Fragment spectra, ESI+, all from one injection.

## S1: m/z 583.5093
(93.070 | 189) [C7H9+]
(95.085 | 289) [C7H11+]
(97.065 | 165) [C6H9O+]
(107.086 | 150) [C8H11+]
(109.101 | 192) [C8H13+]
(121.101 | 249) [C9H13+]
(135.117 | 150) [C10H15+]
(279.269 | 999) [C19H35O+]
(471.303 | 163)
(583.511 | 450) [C39H67O3+ (precursor)]
ID: Tentative composition C39H67O3+. (p = 0.51). RT 55.6 min.

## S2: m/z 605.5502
(93.070 | 199) [C7H9+]
(95.085 | 999) [C7H11+]
(97.101 | 512) [C7H13+]
(107.086 | 170) [C8H11+]
(109.101 | 719) [C8H13+]
(111.117 | 323) [C8H15+]
(121.101 | 405) [C9H13+]
(123.117 | 363) [C9H15+]
(135.117 | 355) [C10H15+]
(149.133 | 173) [C11H17+]
ID: Likely formula C39H74O5 ([M+H-H2O]+, ion C39H73O4+). Class: Glycerolipids. (p = 0.95). RT 60.4 min.

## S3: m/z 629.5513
(93.070 | 168) [C7H9+]
(95.085 | 730) [C7H11+]
(97.101 | 290) [C7H13+]
(107.086 | 178) [C8H11+]
(109.101 | 495) [C8H13+]
(121.101 | 357) [C9H13+]
(123.117 | 218) [C9H15+]
(135.117 | 329) [C10H15+]
(265.253 | 228) [C18H33O+]
(629.552 | 999) [C41H73O4+ (precursor)]
ID: Tentative composition C41H73O4+. RT 50.2 min.

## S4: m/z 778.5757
(91.054 | 48) [C7H7+]
(93.070 | 57) [C7H9+]
(95.085 | 47) [C7H11+]
(105.070 | 44) [C8H9+]
(119.086 | 59) [C9H11+]
(133.101 | 49) [C10H13+]
(264.269 | 76) [C18H34N+]
(294.316 | 136) [C20H40N+]
(387.290 | 999) [C25H39O3+]
(392.293 | 233) [C20H43NO4P+]
ID: The ion is C45H81NO7P+. Class: Glycerophospholipids. (p = 1.00). RT 60.1 min.

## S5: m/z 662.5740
(95.085 | 89) [C7H11+]
(109.101 | 55) [C8H13+]
(119.086 | 75) [C9H11+]
(121.102 | 63) [C9H13+]
(133.102 | 80) [C10H13+]
(203.180 | 199) [C15H23+]
(269.227 | 165) [C20H29+]
(287.238 | 155) [C20H31O+]
(341.306 | 999) [C21H41O3+]
(361.274 | 139) [C23H37O3+]
ID: C41H72O5, seen as [M+NH4]+: DG 18:0_20:4. RT 61.6 min.

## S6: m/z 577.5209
(95.085 | 658) [C7H11+]
(97.101 | 279) [C7H13+]
(109.101 | 475) [C8H13+]
(111.117 | 146) [C8H15+]
(121.101 | 289) [C9H13+]
(123.117 | 217) [C9H15+]
(135.117 | 274) [C10H15+]
(239.238 | 144) [C16H31O+]
(265.253 | 250) [C18H33O+]
(577.520 | 999) [C37H69O4+ (precursor)]
ID: The ion is C37H69O4+. (p = 1.00). RT 56.4 min.

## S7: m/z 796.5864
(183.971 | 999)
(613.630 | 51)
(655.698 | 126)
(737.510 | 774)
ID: No confident match or formula. RT 54.7 min.

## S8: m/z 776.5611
(91.054 | 59) [C7H7+]
(93.070 | 72) [C7H9+]
(95.086 | 78) [C7H11+]
(119.086 | 66) [C9H11+]
(184.074 | 253) [C5H15NO4P+]
(185.077 | 68)
(186.078 | 60)
(292.301 | 142) [C20H38N+]
(387.290 | 999) [C25H39O3+]
(390.277 | 205) [C20H41NO4P+]
ID: The ion is C45H79NO7P+. Class: Glycerophospholipids. (p = 1.00). RT 56.5 min.

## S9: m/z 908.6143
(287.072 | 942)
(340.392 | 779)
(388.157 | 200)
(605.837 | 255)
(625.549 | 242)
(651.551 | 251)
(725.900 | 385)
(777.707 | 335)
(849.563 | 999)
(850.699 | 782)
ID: No annotation. RT 52.0 min.

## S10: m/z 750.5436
(91.054 | 87) [C7H7+]
(93.070 | 84) [C7H9+]
(119.086 | 103) [C9H11+]
(131.086 | 84) [C10H11+]
(133.102 | 81) [C10H13+]
(266.285 | 138) [C18H36N+]
(359.259 | 292) [C23H35O3+]
(364.262 | 228) [C18H39NO4P+]
(387.290 | 999) [C25H39O3+]
(392.293 | 121) [C20H43NO4P+]
ID: The ion is C43H77NO7P+. Class: Glycerophospholipids. (p = 1.00). RT 57.1 min.

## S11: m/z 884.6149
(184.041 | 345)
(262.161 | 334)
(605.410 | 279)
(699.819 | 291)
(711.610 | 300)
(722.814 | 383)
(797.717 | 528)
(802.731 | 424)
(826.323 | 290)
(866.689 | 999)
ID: No confident match or formula. RT 52.3 min.

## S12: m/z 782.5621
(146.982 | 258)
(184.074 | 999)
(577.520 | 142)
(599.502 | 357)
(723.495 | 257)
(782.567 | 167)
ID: Not annotated. RT 59.1 min.

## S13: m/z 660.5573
(95.086 | 184) [C7H11+]
(109.101 | 125) [C8H13+]
(133.101 | 142) [C10H13+]
(135.117 | 117) [C10H15+]
(203.180 | 250) [C15H23+]
(269.227 | 190) [C20H29+]
(287.238 | 153) [C20H31O+]
(313.275 | 157) [C19H37O3+]
(339.290 | 999) [C21H39O3+]
(361.274 | 130) [C23H37O3+]
ID: Tentative composition C41H74NO5+. RT 59.2 min.

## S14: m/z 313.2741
(95.085 | 427) [C7H11+]
(97.101 | 135) [C7H13+]
(103.075 | 80) [C5H11O2+]
(109.101 | 285) [C8H13+]
(111.117 | 31) [C8H15+]
(123.117 | 133) [C9H15+ loss of C10H22O3]
(137.133 | 51) [C10H17+ loss of C9H20O3]
(239.237 | 53) [C16H31O+ loss of C3H6O2]
(257.248 | 246) [C16H33O2+ loss of C3H4O]
(313.275 | 999) [C19H37O3+ (precursor)]
ID: The ion is C19H37O3+. Class: Glycerolipids. (p = 1.00). RT 61.0 min.

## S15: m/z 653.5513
(91.054 | 296) [C7H7+]
(93.070 | 203) [C7H9+]
(95.086 | 396) [C7H11+]
(105.070 | 238) [C8H9+]
(109.101 | 272) [C8H13+]
(119.086 | 325) [C9H11+]
(123.117 | 141) [C9H15+]
(131.086 | 160) [C10H11+]
(133.102 | 244) [C10H13+]
(653.552 | 999) [C43H73O4+ (precursor)]
ID: The ion is C43H73O4+. (p = 0.98). RT 51.0 min.

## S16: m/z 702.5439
(95.085 | 48) [C7H11+]
(121.101 | 45) [C9H13+]
(135.117 | 41) [C10H15+]
(266.285 | 93) [C18H36N+]
(311.259 | 145) [C19H35O3+]
(313.275 | 125) [C19H37O3+]
(339.290 | 999) [C21H39O3+]
(364.262 | 138) [C18H39NO4P+]
ID: Likely formula C39H76NO7P ([M+H]+, ion C39H77NO7P+). Class: Glycerophospholipids. (p = 0.99). RT 59.2 min.

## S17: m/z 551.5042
(95.085 | 491) [C7H11+]
(97.101 | 134) [C7H13+]
(109.101 | 353) [C8H13+]
(111.117 | 50) [C8H15+]
(123.117 | 201) [C9H15+]
(137.133 | 101) [C10H17+]
(151.149 | 41) [C11H19+]
(221.227 | 53) [C16H29+]
(239.238 | 277) [C16H31O+]
(551.505 | 999) [C35H67O4+ (precursor)]
ID: The ion is C35H67O4+. Class: Glycerolipids. (p = 1.00). RT 61.0 min.

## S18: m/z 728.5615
(292.301 | 85) [C20H38N+]
(339.290 | 999) [C21H39O3+]
(340.294 | 270)
(390.278 | 173)
(391.281 | 44)
ID: Likely formula C41H78NO7P ([M+H]+, ion C41H79NO7P+). (p = 0.98). RT 58.5 min.

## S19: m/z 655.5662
(91.054 | 180) [C7H7+]
(93.070 | 117) [C7H9+]
(95.085 | 311) [C7H11+]
(105.070 | 187) [C8H9+]
(109.101 | 211) [C8H13+]
(119.086 | 228) [C9H11+]
(123.117 | 124) [C9H15+]
(133.101 | 186) [C10H13+]
(203.180 | 176) [C15H23+]
(655.567 | 999) [C43H75O4+ (precursor)]
ID: Likely formula C43H76O5 ([M+H-H2O]+, ion C43H75O4+). (p = 0.97). RT 51.8 min.

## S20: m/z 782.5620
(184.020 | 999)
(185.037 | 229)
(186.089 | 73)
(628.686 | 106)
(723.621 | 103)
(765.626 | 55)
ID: No annotation. RT 50.5 min.

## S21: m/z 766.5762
(146.982 | 51)
(184.074 | 252) [C5H15NO4P+]
(280.300 | 49) [C19H38N+]
(378.278 | 177) [C19H41NO4P+]
(389.306 | 999) [C25H41O3+]
(707.500 | 128) [C41H72O7P+ loss of C3H9N]
ID: The ion is C44H81NO7P+. (p = 0.99). RT 59.5 min.

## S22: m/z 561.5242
(93.070 | 417) [C7H9+]
(95.085 | 774) [C7H11+]
(97.065 | 348) [C6H9O+]
(97.101 | 321) [C7H13+]
(107.086 | 323) [C8H11+]
(109.101 | 513) [C8H13+]
(121.101 | 562) [C9H13+]
(123.117 | 220) [C9H15+]
(135.117 | 369) [C10H15+]
(279.269 | 999) [C19H35O+]
ID: Tentative composition C37H69O3+. (p = 0.87). RT 58.4 min.

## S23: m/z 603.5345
(95.086 | 862) [C7H11+]
(97.101 | 468) [C7H13+]
(109.101 | 595) [C8H13+]
(111.117 | 288) [C8H15+]
(121.102 | 697) [C9H13+]
(135.117 | 691) [C10H15+]
(149.133 | 357) [C11H17+]
(247.243 | 269) [C18H31+]
(265.253 | 569) [C18H33O+]
(603.536 | 999) [C39H71O4+ (precursor)]
ID: Likely formula C39H72O5 ([M+H-H2O]+, ion C39H71O4+). (p = 0.96). RT 56.8 min.

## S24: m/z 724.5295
(91.054 | 130) [C7H7+]
(95.085 | 115) [C7H11+]
(105.070 | 115) [C8H9+]
(119.086 | 177) [C9H11+]
(129.055 | 144) [C6H9O3+]
(133.102 | 136) [C10H13+]
(203.180 | 234) [C15H23+]
(266.285 | 303) [C18H36N+]
(361.275 | 999) [C23H37O3+]
(364.262 | 429) [C18H39NO4P+]
ID: The ion is C41H75NO7P+. (p = 1.00). RT 55.5 min.

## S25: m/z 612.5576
(239.236 | 44) [C16H31O+]
(264.269 | 999) [C18H34N+]
(265.252 | 55)
(296.333 | 50) [C20H42N+]
(313.275 | 749) [C19H37O3+]
(339.290 | 625) [C21H39O3+]
(355.068 | 57)
(357.068 | 59)
(510.529 | 52)
(577.520 | 311) [C37H69O4+ loss of H2O + NH3]
ID: The ion is C37H74NO5+. (p = 1.00). RT 61.1 min.

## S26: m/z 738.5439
(91.054 | 598) [C7H7+]
(93.070 | 478) [C7H9+]
(95.085 | 442) [C7H11+]
(105.070 | 431) [C8H9+]
(116.107 | 841) [C6H14NO+]
(119.086 | 585) [C9H11+]
(129.055 | 424) [C6H9O3+]
(133.101 | 432) [C10H13+]
(280.300 | 999) [C19H38N+]
(281.304 | 839)
ID: The ion is C42H77NO7P+. (p = 1.00). RT 57.3 min.

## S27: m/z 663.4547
(439.204 | 169) [C26H32O4P+]
(495.266 | 999) [C30H40O4P+ loss of C12H24]
(551.330 | 656) [C34H48O4P+ loss of C8H16]
(607.392 | 200) [C38H56O4P+ loss of C4H8]
ID: Neutral formula C42H63O4P ([M+H]+); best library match Tris(2,4-di-tert-butylphenyl)phosphate, SMILES CC(C)(C)c1ccc(OP(=O)(Oc2ccc(C(C)(C)C)cc2C(C)(C)C)Oc2ccc(C(C)(C)C)cc2C(C)(C)C)c(C(C)(C)C)c1. RT 60.9 min.

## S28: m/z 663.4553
(439.205 | 163) [C26H32O4P+]
(440.209 | 59)
(495.268 | 999) [C30H40O4P+ loss of C12H24]
(496.271 | 423)
(551.331 | 798) [C34H48O4P+ loss of C8H16]
(552.334 | 398)
(607.394 | 244) [C38H56O4P+ loss of C4H8]
(608.397 | 143) [C38H57O4P+•]
ID: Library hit: Tris(2,4-di-tert-butylphenyl)phosphate; C42H63O4P; [M+H]+; CC(C)(C)c1ccc(OP(=O)(Oc2ccc(C(C)(C)C)cc2C(C)(C)C)Oc2ccc(C(C)(C)C)cc2C(C)(C)C)c(C(C)(C)C)c1. Regioisomers cannot be ruled out by MS2. RT 58.5 min.

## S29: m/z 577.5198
(95.085 | 300) [C7H11+]
(97.101 | 148) [C7H13+]
(109.101 | 203) [C8H13+]
(111.117 | 96) [C8H15+]
(121.101 | 183) [C9H13+]
(123.117 | 149) [C9H15+]
(135.117 | 174) [C10H15+]
(137.133 | 90) [C10H17+]
(219.211 | 75) [C16H27+]
(577.520 | 999) [C37H69O4+ (precursor)]
ID: The ion is C37H69O4+. Class: Glycerolipids. (p = 1.00). RT 50.4 min.

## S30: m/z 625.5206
(91.054 | 219) [C7H7+]
(95.086 | 350) [C7H11+]
(109.101 | 209) [C8H13+]
(119.086 | 251) [C9H11+]
(121.101 | 257) [C9H13+]
(133.102 | 186) [C10H13+]
(135.117 | 222) [C10H15+]
(203.180 | 229) [C15H23+]
(339.290 | 999) [C21H39O3+]
(625.520 | 423) [C41H69O4+ (precursor)]
ID: Likely formula C41H70O5 ([M+H-H2O]+, ion C41H69O4+). Class: Glycerolipids. (p = 0.98). RT 54.3 min.

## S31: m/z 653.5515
(91.054 | 247) [C7H7+]
(93.070 | 193) [C7H9+]
(95.085 | 375) [C7H11+]
(105.070 | 194) [C8H9+]
(109.101 | 260) [C8H13+]
(117.070 | 166) [C9H9+]
(119.086 | 207) [C9H11+]
(131.086 | 267) [C10H11+]
(145.101 | 161) [C11H13+]
(653.551 | 999) [C43H73O4+ (precursor)]
ID: The ion is C43H73O4+. (p = 0.98). RT 49.5 min.

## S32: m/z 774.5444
(91.054 | 70) [C7H7+]
(93.070 | 69) [C7H9+]
(95.085 | 54) [C7H11+]
(119.086 | 69) [C9H11+]
(131.086 | 63) [C10H11+]
(133.101 | 56) [C10H13+]
(184.074 | 67) [C5H15NO4P+]
(292.301 | 128) [C20H38N+]
(385.275 | 999) [C25H37O3+]
(390.277 | 243) [C20H41NO4P+]
ID: [M+H]+ of PE O-40:8, C45H76NO7P; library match, given at the level the spectrum supports. Sum composition; the individual chains are not resolved. RT 55.2 min.

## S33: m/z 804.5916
(91.054 | 103) [C7H7+]
(93.070 | 112) [C7H9+]
(95.085 | 106) [C7H11+]
(119.086 | 99) [C9H11+]
(131.086 | 108) [C10H11+]
(133.101 | 99) [C10H13+]
(184.074 | 661) [C5H15NO4P+]
(294.316 | 210) [C20H40N+]
(392.293 | 353) [C20H43NO4P+]
(413.306 | 999) [C27H41O3+]
ID: The ion is C47H83NO7P+. Class: Glycerophospholipids. (p = 0.98). RT 60.2 min.

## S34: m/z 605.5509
(93.070 | 196) [C7H9+]
(95.086 | 999) [C7H11+]
(97.101 | 458) [C7H13+]
(109.101 | 667) [C8H13+]
(111.117 | 241) [C8H15+]
(121.101 | 477) [C9H13+]
(123.117 | 295) [C9H15+]
(135.117 | 429) [C10H15+]
(149.133 | 204) [C11H17+]
(605.552 | 310) [C39H73O4+ (precursor)]
ID: Likely formula C39H74O5 ([M+H-H2O]+, ion C39H73O4+). Class: Glycerolipids. (p = 0.95). RT 59.4 min.

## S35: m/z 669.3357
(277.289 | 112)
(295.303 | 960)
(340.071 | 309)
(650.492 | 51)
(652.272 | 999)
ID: No annotation. RT 56.3 min.

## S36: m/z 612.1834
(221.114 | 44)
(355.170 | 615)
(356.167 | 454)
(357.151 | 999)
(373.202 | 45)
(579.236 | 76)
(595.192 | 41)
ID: No confident match or formula. RT 58.5 min.

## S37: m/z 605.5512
(95.085 | 288) [C7H11+]
(97.101 | 154) [C7H13+]
(109.101 | 213) [C8H13+]
(111.117 | 99) [C8H15+]
(121.101 | 126) [C9H13+]
(123.117 | 114) [C9H15+]
(135.117 | 139) [C10H15+]
(247.243 | 81) [C18H31+]
(265.253 | 166) [C18H33O+]
(605.552 | 999) [C39H73O4+ (precursor)]
ID: Likely formula C39H74O5 ([M+H-H2O]+, ion C39H73O4+). (p = 0.95). RT 55.3 min.

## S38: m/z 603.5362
(95.085 | 352) [C7H11+]
(97.101 | 192) [C7H13+]
(109.101 | 251) [C8H13+]
(121.101 | 250) [C9H13+]
(123.117 | 116) [C9H15+]
(135.117 | 245) [C10H15+]
(149.133 | 124) [C11H17+]
(247.242 | 126) [C18H31+]
(265.253 | 296) [C18H33O+]
(603.535 | 999) [C39H71O4+ (precursor)]
ID: Likely formula C39H72O5 ([M+H-H2O]+, ion C39H71O4+). (p = 0.96). RT 50.4 min.

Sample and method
Source: Homo sapiens
Acquired on: LTQ Orbitrap Velos
Material: primary lung fibroblasts
Method: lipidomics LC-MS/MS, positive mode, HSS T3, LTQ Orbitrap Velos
Treatment: icMERS-CoV infection
Time: 48 h
Data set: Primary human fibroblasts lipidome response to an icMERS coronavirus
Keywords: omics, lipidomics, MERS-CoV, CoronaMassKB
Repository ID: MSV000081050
